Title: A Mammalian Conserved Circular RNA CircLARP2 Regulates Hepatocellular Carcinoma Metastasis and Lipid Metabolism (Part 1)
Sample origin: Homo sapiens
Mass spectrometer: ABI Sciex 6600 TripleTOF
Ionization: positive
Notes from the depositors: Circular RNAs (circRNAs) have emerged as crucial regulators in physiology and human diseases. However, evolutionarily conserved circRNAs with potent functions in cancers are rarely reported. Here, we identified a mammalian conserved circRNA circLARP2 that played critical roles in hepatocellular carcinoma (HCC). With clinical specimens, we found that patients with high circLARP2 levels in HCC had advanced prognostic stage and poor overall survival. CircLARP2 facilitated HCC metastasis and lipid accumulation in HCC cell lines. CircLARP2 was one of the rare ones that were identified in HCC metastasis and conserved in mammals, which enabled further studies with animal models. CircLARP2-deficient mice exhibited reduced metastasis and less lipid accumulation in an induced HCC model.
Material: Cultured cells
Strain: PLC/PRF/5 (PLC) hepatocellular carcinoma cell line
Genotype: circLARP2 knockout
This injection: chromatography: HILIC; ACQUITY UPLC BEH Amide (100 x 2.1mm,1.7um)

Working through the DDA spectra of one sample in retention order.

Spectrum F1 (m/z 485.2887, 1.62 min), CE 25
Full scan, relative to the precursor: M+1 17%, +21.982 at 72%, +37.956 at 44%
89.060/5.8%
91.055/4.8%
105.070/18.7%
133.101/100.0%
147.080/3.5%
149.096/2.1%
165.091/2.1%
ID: Level 3: C29H40O6 | [M+H]+ | CCCc1ccc(C2OC(C(O)CO)C3OC(c4ccc(CCC)cc4)OC(CCC)C3O2)cc1 or isomer.
Peak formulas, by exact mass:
91.055 C7H7+
105.070 C8H9+
133.101 C10H13+
147.080 C10H11O+
149.096 C10H13O+

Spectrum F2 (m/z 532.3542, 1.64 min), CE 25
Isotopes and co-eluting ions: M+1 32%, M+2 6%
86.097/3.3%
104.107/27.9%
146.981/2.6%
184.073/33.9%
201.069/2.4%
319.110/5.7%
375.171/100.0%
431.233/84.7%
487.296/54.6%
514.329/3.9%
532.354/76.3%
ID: Unassigned.

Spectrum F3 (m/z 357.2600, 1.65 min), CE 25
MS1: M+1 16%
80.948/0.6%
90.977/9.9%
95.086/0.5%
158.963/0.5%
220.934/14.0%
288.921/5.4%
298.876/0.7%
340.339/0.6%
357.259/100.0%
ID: Unknown.

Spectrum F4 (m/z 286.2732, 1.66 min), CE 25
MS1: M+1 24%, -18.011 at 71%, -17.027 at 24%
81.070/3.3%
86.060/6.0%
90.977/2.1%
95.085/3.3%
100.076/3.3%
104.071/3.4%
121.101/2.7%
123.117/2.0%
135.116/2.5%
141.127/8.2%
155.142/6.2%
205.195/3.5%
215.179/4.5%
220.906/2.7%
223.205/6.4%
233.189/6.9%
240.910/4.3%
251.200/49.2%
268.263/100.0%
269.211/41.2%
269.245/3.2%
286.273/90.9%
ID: C17H36NO2+; most likely C17H35NO2 as [M+H]+. No structure assigned. Confidence 0.93.
Peak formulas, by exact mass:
86.060 C4H8NO+
141.127 C9H17O+
155.142 C10H19O+
268.263 C17H34NO+
286.273 precursor

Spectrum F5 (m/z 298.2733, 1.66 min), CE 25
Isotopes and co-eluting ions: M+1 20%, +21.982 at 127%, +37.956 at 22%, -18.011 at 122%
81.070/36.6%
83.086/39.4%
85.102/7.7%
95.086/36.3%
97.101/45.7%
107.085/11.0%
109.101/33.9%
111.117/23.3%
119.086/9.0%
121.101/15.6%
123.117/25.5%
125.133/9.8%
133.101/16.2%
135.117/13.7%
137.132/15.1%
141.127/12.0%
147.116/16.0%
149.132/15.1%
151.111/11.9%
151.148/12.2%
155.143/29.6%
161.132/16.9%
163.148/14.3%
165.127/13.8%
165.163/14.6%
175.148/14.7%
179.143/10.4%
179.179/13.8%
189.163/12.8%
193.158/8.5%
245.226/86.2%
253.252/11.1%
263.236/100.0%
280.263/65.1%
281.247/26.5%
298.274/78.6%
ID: Ion formula C18H36NO2+; adduct and structure open. Confidence 1.00.
Peak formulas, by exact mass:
81.070 C6H9+
83.086 C6H11+
85.102 C6H13+
95.086 C7H11+
97.101 C7H13+
107.085 C8H11+
109.101 C8H13+
111.117 C8H15+
119.086 C9H11+
121.101 C9H13+
123.117 C9H15+
125.133 C9H17+
133.101 C10H13+
135.117 C10H15+
137.132 C10H17+
141.127 C9H17O+
147.116 C11H15+
149.132 C11H17+
151.111 C10H15O+
151.148 C11H19+
155.143 C10H19O+
161.132 C12H17+
163.148 C12H19+
165.163 C12H21+
179.179 C13H23+
245.226 C18H29+
263.236 C18H31O+
280.263 C18H34NO+
281.247 C18H33O2+
298.274 precursor

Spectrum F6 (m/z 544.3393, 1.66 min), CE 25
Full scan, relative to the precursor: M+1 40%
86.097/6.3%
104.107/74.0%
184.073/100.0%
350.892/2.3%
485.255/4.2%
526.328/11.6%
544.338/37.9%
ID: lysophosphatidylcholine; LPC 20:4; C28H50NO7P; [M+H]+.
Peak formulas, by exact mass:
86.097 C5H12N+
104.107 C5H14NO+
184.073 C5H15NO4P+
526.328 C28H49NO6P+
544.338 precursor

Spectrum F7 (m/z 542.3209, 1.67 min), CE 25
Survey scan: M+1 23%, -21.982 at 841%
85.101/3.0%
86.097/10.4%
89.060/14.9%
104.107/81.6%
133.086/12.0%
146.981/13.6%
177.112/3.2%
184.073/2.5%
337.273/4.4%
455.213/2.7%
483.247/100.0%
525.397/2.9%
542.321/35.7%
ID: C26H50NNaO7P+; most likely C26H50NO7P as [M+Na]+. No structure assigned. Confidence 0.97.
Peak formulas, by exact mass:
86.097 C5H12N+
104.107 C5H14NO+
146.981 C2H5NaO4P+
337.273 C21H37O3+
483.247 C23H41NaO7P+
542.321 precursor

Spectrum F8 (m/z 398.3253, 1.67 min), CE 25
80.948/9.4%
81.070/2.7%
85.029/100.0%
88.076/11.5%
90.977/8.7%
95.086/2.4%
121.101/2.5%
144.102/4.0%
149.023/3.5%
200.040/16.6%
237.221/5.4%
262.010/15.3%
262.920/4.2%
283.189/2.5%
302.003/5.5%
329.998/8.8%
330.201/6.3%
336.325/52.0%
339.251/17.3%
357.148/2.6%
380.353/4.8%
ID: Ion formula C23H44NO4+; adduct and structure open. Confidence 1.00.
Peak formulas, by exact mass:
85.029 C4H5O2+
88.076 C4H10NO+
237.221 C16H29O+
336.325 C22H42NO+

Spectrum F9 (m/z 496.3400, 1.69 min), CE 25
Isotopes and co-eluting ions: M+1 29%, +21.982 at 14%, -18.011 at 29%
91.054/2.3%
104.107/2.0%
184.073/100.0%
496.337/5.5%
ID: Level 3: LPC 16:0 | C24H50NO7P | [M+H]+. The spectrum gives chain length, not branching or attachment site.
Peak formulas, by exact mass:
184.073 C5H15NO4P+
496.337 precursor

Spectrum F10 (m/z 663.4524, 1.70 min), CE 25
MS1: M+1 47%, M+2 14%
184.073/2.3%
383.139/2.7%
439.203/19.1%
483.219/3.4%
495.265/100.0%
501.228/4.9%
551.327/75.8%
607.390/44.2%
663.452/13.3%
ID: Putatively Tris(2,4-di-tert-butylphenyl)phosphate (C42H63O4P, [M+H]+): CC(C)(C)c1ccc(OP(=O)(Oc2ccc(C(C)(C)C)cc2C(C)(C)C)Oc2ccc(C(C)(C)C)cc2C(C)(C)C)c(C(C)(C)C)c1 No standard was run, so an isomer is possible.
Peak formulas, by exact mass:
439.203 C26H32O4P+
495.265 C30H40O4P+
551.327 C34H48O4P+
607.390 C38H56O4P+
663.452 precursor

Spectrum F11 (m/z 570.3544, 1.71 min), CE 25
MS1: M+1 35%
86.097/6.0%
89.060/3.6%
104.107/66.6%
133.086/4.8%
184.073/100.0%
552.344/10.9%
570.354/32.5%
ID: Lipid: LPC 22:5 (C30H52NO7P, [M+H]+).
Peak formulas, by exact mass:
86.097 C5H12N+
104.107 C5H14NO+
184.073 C5H15NO4P+
552.344 C30H51NO6P+
570.354 precursor

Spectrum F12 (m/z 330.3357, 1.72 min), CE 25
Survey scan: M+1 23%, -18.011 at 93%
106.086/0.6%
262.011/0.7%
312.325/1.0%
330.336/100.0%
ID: Ion formula C20H44NO2+; adduct and structure open. Confidence 0.99.
Peak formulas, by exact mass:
106.086 C4H12NO2+
312.325 C20H42NO+
330.336 precursor

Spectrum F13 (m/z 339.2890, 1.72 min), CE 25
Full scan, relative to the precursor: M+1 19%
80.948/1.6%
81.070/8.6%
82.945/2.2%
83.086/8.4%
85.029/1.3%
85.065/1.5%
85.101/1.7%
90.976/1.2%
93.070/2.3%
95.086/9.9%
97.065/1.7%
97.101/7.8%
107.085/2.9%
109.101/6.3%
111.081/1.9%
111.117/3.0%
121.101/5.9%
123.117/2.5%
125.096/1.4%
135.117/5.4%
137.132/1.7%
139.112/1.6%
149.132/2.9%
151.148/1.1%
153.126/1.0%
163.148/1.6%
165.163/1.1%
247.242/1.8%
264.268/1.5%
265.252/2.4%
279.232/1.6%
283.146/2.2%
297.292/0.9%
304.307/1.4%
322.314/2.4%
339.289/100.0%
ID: Ion formula C21H39O3+; adduct and structure open. Confidence 1.00.
Peak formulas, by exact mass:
81.070 C6H9+
83.086 C6H11+
85.029 C4H5O2+
85.065 C5H9O+
85.101 C6H13+
93.070 C7H9+
95.086 C7H11+
97.065 C6H9O+
97.101 C7H13+
107.085 C8H11+
109.101 C8H13+
111.081 C7H11O+
111.117 C8H15+
121.101 C9H13+
123.117 C9H15+
125.096 C8H13O+
135.117 C10H15+
137.132 C10H17+
139.112 C9H15O+
149.132 C11H17+
151.148 C11H19+
163.148 C12H19+
165.163 C12H21+
247.242 C18H31+
265.252 C18H33O+
279.232 C18H31O2+
339.289 precursor

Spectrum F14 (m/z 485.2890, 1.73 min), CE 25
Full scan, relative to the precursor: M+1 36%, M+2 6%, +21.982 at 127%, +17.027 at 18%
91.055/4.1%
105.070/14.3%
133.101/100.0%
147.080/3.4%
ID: Level 3: C29H40O6 | [M+H]+ | O1C(c2ccc(CCC)cc2)OC(C(O)CO)C2OC(c3ccc(CCC)cc3)OC(CCC)C12 or isomer.
Peak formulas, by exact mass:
91.055 C7H7+
105.070 C8H9+
133.101 C10H13+
147.080 C10H11O+

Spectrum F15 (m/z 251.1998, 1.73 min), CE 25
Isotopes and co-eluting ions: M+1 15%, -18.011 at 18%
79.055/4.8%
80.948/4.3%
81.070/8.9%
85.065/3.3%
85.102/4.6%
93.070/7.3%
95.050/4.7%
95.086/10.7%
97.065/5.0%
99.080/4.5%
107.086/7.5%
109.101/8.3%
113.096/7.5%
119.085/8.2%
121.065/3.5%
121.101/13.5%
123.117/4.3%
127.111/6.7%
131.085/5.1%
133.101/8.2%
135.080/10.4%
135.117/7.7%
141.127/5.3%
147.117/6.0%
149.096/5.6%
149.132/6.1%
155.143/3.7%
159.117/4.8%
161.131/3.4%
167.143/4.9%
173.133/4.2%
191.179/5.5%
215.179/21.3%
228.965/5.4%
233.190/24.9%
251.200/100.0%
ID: Ion formula C16H27O2+; adduct and structure open. Confidence 1.00.
Peak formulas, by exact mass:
79.055 C6H7+
81.070 C6H9+
85.065 C5H9O+
85.102 C6H13+
93.070 C7H9+
95.050 C6H7O+
95.086 C7H11+
97.065 C6H9O+
99.080 C6H11O+
107.086 C8H11+
109.101 C8H13+
113.096 C7H13O+
119.085 C9H11+
121.065 C8H9O+
121.101 C9H13+
123.117 C9H15+
127.111 C8H15O+
131.085 C10H11+
133.101 C10H13+
135.080 C9H11O+
135.117 C10H15+
141.127 C9H17O+
147.117 C11H15+
149.096 C10H13O+
149.132 C11H17+
155.143 C10H19O+
167.143 C11H19O+
173.133 C13H17+
191.179 C14H23+
215.179 C16H23+
233.190 C16H25O+
251.200 precursor

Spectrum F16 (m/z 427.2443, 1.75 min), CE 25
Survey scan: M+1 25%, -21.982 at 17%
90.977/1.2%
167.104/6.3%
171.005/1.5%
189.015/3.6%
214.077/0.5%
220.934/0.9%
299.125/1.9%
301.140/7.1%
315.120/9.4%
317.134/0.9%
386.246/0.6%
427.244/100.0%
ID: C24H36NaO5+; most likely C24H36O5 as [M+Na]+. No structure assigned. Confidence 0.96.
Ranked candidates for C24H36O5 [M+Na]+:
CCCCC(CC)COC(=O)c1ccccc1C(=O)OCC(CC)CCC(C)=O (in silico) 0.08
2-O-octanoyl 1-O-octyl benzene-1,2-dicarboxylate, CCCCCCCCOC(=O)c1ccccc1C(=O)OC(=O)CCCCCCC 0.05
not listed 0.87
Peak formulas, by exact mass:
167.104 C8H16NaO2+
189.015 C8H6NaO4+
299.125 C16H20NaO4+
301.140 C16H22NaO4+
315.120 C16H20NaO5+
427.244 precursor

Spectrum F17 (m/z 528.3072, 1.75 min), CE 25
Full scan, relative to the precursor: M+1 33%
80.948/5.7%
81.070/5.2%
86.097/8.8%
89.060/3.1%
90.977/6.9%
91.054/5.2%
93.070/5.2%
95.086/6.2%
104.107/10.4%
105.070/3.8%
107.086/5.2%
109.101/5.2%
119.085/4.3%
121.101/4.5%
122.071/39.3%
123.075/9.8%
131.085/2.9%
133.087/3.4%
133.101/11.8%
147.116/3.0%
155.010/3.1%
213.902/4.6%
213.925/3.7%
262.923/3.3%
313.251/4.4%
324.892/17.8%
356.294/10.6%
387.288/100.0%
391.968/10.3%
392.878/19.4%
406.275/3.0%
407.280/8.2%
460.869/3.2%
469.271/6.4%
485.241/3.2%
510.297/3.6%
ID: [M+H]+ of LPE 22:5, C27H46NO7P (rule-based lipid annotation). Double-bond position and branching are not determined.
Peak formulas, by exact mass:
81.070 C6H9+
91.054 C7H7+
93.070 C7H9+
95.086 C7H11+
107.086 C8H11+
109.101 C8H13+
119.085 C9H11+
121.101 C9H13+
133.101 C10H13+
387.288 C25H39O3+
469.271 C25H42O6P+

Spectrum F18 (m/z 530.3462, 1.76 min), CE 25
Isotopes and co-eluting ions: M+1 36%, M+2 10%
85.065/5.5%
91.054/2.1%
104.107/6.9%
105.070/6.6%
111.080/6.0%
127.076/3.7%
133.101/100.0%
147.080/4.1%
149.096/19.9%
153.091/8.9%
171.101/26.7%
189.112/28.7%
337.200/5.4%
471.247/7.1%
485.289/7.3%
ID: Ion formula C31H48NO6+; adduct and structure open. Confidence 0.97.
Peak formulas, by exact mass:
85.065 C5H9O+
105.070 C8H9+
111.080 C7H11O+
133.101 C10H13+
147.080 C10H11O+
149.096 C10H13O+
153.091 C9H13O2+
171.101 C9H15O3+
189.112 C9H17O4+
337.200 C19H29O5+
485.289 C29H41O6+
